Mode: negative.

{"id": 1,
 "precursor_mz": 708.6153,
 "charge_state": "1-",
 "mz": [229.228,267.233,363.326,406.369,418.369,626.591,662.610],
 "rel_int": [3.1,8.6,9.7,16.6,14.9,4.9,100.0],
 "ann": ["","C17H31O2-","C24H43O2-","C26H48NO2-","C27H48NO2-","","C42H80NO4- (CH2O2 lost)"]}
ID: Ion formula C43H82NO6-; adduct and structure open. Likely class: Sphingolipids. Confidence 0.99. Eluted at 11.7 min. Collision energy 25.

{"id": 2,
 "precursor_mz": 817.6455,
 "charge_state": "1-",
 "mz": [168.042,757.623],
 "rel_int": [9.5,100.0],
 "ann": ["C4H11NO4P-","C43H86N2O6P- (C2H4O2 lost)"]}
ID: Lipid SM 39:1;O2 (C44H89N2O6P, [M+HCOO]-); chains and positions are not fixed. Confidence 0.99. Eluted at 11.6 min. Collision energy 25.

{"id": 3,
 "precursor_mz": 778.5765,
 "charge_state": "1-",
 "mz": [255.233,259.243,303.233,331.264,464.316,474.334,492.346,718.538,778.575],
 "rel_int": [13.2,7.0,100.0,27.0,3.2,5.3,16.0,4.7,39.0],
 "ann": ["C16H31O2-","C19H31-","C20H31O2-","C22H35O2-","","C25H49NO5P-","C25H51NO6P-","","C45H81NO7P- precursor"]}
ID: Ion C45H81NO7P-, likely [M-H]- of C45H82NO7P; structure open. Confidence 0.97. Eluted at 11.7 min. Collision energy 25.

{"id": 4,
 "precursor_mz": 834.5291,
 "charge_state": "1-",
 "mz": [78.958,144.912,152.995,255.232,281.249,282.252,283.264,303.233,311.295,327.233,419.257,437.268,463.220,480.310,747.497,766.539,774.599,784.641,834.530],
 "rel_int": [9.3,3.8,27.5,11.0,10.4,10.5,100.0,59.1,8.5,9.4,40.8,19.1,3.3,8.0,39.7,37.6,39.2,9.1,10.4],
 "ann": ["","","C3H6O5P-","C16H31O2-","C18H33O2-","","C18H35O2-","C20H31O2-","C20H39O2-","C22H31O2-","C21H40O6P-","C21H42O7P-","","C23H47NO7P-","C43H72O8P- (C3H5NO2 lost)","","","","C46H77NO10P- precursor"]}
ID: Fragments are those of a phosphatidylserine. Mass fits PS 18:0_22:6, C46H78NO10P, as [M-H]-. Eluted at 11.7 min. Collision energy 25.

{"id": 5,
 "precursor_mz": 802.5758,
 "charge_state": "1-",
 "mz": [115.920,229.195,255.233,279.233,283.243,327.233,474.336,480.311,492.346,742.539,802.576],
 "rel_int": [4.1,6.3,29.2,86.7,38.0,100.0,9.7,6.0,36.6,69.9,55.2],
 "ann": ["","C17H25-","C16H31O2-","C18H31O2-","C21H31-","C22H31O2-","C25H49NO5P-","C30H42NO4-","C25H51NO6P-","","C47H81NO7P- precursor"]}
ID: Ion C47H81NO7P-, likely [M-H]- of C47H82NO7P; structure open. Likely class: Glycerophospholipids. Confidence 0.98. Eluted at 11.6 min. Collision energy 25.

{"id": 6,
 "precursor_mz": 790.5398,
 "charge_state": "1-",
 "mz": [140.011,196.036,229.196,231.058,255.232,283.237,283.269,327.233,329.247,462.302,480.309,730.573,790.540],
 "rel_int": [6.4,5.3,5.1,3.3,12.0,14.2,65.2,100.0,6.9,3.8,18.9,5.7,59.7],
 "ann": ["C2H7NO4P-","","C17H25-","","C16H31O2-","","","C22H31O2-","","","C23H47NO7P-","","C45H77NO8P- precursor"]}
ID: Ion C45H77NO8P-, likely [M-H]- of C45H78NO8P; structure open. Likely class: Glycerophospholipids. Confidence 0.98. Eluted at 11.6 min. Collision energy 25.

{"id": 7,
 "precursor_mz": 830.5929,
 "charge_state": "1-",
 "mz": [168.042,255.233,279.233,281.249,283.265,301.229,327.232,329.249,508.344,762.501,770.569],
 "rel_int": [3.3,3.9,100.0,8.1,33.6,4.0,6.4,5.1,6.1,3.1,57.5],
 "ann": ["","","C18H31O2-","C18H33O2-","C18H35O2-","","C22H31O2-","C22H33O2-","","","C43H81NO8P- (C2H4O2 lost)"]}
ID: PC 18:0_18:2, C44H84NO8P, [M+HCOO]-; phosphatidylcholine by its class-specific fragments. Eluted at 11.7 min. Collision energy 25.

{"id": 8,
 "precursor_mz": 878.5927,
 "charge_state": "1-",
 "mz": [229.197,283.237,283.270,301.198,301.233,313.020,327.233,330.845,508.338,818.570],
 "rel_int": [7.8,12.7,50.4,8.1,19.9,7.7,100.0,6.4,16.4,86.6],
 "ann": ["C17H25-","","","","","","C22H31O2-","","","C47H81NO8P- (C2H4O2 lost)"]}
ID: Ion C49H85NO10P-, likely [M+HCOO]- of C48H84NO8P; structure open. Likely class: Glycerophospholipids. Confidence 0.96. Eluted at 11.7 min. Collision energy 25.

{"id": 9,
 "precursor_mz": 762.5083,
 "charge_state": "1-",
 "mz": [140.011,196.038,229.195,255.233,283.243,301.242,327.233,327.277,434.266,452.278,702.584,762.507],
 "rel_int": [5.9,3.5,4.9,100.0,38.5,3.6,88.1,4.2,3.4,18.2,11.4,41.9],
 "ann": ["C2H7NO4P-","","C17H25-","C16H31O2-","C21H31-","","C22H31O2-","","","C21H43NO7P-","","C43H73NO8P- precursor"]}
ID: Fragments are those of a phosphatidylethanolamine. Mass fits PE 16:0_22:6, C43H74NO8P, as [M-H]-. Eluted at 11.7 min. Collision energy 25.

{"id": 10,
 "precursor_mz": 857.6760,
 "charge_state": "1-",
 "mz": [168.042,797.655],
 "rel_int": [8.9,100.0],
 "ann": ["C4H11NO4P-","C46H90N2O6P- (C2H4O2 lost)"]}
ID: Lipid SM 42:2;O2 (C47H93N2O6P, [M+HCOO]-); chains and positions are not fixed. Confidence 1.00. Eluted at 11.7 min. Collision energy 25.

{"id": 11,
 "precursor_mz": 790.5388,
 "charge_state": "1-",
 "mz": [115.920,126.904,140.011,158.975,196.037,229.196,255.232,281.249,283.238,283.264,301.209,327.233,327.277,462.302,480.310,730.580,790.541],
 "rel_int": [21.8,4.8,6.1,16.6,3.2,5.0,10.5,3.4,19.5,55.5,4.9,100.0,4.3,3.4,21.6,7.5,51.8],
 "ann": ["","","C2H7NO4P-","","","C17H25-","C16H31O2-","","","C18H35O2-","","C22H31O2-","","","C23H47NO7P-","","C45H77NO8P- precursor"]}
ID: Fragments are those of a phosphatidylethanolamine. Mass fits PE 18:0_22:6, C45H78NO8P, as [M-H]-. Eluted at 11.7 min. Collision energy 25.

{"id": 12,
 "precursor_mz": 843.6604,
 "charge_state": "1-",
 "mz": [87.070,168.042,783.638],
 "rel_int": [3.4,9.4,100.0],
 "ann": ["","C4H11NO4P-","C45H88N2O6P- (C2H4O2 lost)"]}
ID: Level 3: SM 41:2;O2 | C46H91N2O6P | [M+HCOO]-. Eluted at 11.6 min. Collision energy 25.

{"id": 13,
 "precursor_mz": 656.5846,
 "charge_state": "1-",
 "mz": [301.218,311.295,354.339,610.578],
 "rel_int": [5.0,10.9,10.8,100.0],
 "ann": ["","C20H39O2-","","C38H76NO4- (CH2O2 lost)"]}
ID: Ion formula C39H78NO6-; adduct and structure open. Likely class: Sphingolipids. Confidence 1.00. Eluted at 11.7 min. Collision energy 25.

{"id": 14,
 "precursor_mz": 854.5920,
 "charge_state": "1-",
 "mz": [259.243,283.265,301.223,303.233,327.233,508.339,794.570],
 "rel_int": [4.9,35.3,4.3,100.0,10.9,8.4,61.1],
 "ann": ["C19H31-","","","C20H31O2-","C22H31O2-","","C45H81NO8P- (C2H4O2 lost)"]}
ID: Lipid: PC 18:0_20:4 (C46H84NO8P, [M+HCOO]-). Eluted at 11.6 min. Collision energy 25.

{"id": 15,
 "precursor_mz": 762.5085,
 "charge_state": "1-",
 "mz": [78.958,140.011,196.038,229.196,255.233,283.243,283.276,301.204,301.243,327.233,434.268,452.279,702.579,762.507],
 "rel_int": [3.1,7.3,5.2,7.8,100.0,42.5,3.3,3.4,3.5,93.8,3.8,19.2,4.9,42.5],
 "ann": ["","C2H7NO4P-","C5H11NO5P-","C17H25-","C16H31O2-","C21H31-","","","","C22H31O2-","","C21H43NO7P-","","C43H73NO8P- precursor"]}
ID: Head-group and chain ions give phosphatidylethanolamine: PE 16:0_22:6, C43H74NO8P, [M-H]-. Eluted at 11.8 min. Collision energy 25.

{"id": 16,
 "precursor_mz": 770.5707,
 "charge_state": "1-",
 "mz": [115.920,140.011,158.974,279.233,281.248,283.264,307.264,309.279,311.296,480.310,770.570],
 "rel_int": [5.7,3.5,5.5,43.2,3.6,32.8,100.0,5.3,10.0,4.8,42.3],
 "ann": ["","","","C18H31O2-","","C18H35O2-","C20H35O2-","C20H37O2-","C20H39O2-","C23H47NO7P-","C43H81NO8P- precursor"]}
ID: [M-H]- of PE 18:0_20:2, C43H82NO8P (rule-based lipid annotation). Eluted at 11.6 min. Collision energy 25.

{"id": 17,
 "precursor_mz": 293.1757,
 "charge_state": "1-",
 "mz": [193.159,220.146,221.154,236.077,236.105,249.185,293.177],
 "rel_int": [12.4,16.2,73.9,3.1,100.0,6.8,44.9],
 "ann": ["C13H21O-","C14H20O2-•","C14H21O2- (C3H4O2 lost)","","C13H16O4-•","C16H25O2- (CO2 lost)","C17H25O4- precursor"]}
ID: Ion formula C17H25O4-; adduct and structure open. Confidence 1.00. Eluted at 11.8 min. Collision energy 25.

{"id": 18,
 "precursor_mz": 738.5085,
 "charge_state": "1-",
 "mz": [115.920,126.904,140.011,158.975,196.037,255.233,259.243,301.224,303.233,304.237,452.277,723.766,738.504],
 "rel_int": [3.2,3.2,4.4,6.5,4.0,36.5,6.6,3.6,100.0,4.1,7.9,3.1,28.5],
 "ann": ["","","C2H7NO4P-","","C5H11NO5P-","C16H31O2-","C19H31-","","C20H31O2-","","C21H43NO7P-","","C41H73NO8P- precursor"]}
ID: Level 3: PE 16:0_20:4 | C41H74NO8P | [M-H]-. Eluted at 11.6 min. Collision energy 25.

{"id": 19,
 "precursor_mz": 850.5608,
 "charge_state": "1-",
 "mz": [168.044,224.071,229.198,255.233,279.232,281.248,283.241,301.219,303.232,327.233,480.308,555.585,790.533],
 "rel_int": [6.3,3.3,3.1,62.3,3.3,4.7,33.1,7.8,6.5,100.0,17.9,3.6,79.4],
 "ann": ["C4H11NO4P-","","","C16H31O2-","","C18H33O2-","","","C20H31O2-","C22H31O2-","C23H47NO7P-","",""]}
ID: Lipid PC 38:6 (C46H80NO8P, [M+HCOO]-); chains and positions are not fixed. Confidence 0.92. Eluted at 11.8 min. Collision energy 25.

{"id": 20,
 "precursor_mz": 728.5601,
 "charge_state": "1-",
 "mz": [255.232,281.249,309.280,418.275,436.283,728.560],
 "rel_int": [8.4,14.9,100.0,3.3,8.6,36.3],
 "ann": ["C16H31O2-","C18H33O2-","C20H37O2-","","C21H43NO6P-","C41H79NO7P- precursor"]}
ID: Ion formula C41H79NO7P-; adduct and structure open. Likely class: Glycerophospholipids. Confidence 1.00. Eluted at 11.7 min. Collision energy 25.

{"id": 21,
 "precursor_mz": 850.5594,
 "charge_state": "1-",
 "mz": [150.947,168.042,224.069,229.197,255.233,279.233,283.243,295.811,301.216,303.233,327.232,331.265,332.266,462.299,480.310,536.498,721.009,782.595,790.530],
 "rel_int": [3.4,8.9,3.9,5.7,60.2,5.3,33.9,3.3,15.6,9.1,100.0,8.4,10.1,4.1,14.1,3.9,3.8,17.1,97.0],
 "ann": ["","C4H11NO4P-","","","C16H31O2-","C18H31O2-","C21H31-","","C20H29O2-","C20H31O2-","C22H31O2-","","","C23H45NO6P-","C23H47NO7P-","","","",""]}
ID: Lipid PC 38:6 (C46H80NO8P, [M+HCOO]-); chains and positions are not fixed. Confidence 0.91. Eluted at 11.7 min. Collision energy 25.

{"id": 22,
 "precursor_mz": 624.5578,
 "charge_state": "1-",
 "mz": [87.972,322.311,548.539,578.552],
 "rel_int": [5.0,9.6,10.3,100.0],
 "ann": ["","C21H40NO-","","C37H72NO3- (CH2O2 lost)"]}
ID: Ion formula C38H74NO5-; adduct and structure open. Likely class: Sphingolipids. Confidence 1.00. Eluted at 11.7 min. Collision energy 25.

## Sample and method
Instrument: Thermo Q Exactive Plus Orbitrap
This injection: run type: pooled QC; method: negative mode, reversed phase C18; chromatography: Reversed phase; ACQUITY UPLC CSH C18 (100 x 2.1mm,1.7um); material: Liver
Title: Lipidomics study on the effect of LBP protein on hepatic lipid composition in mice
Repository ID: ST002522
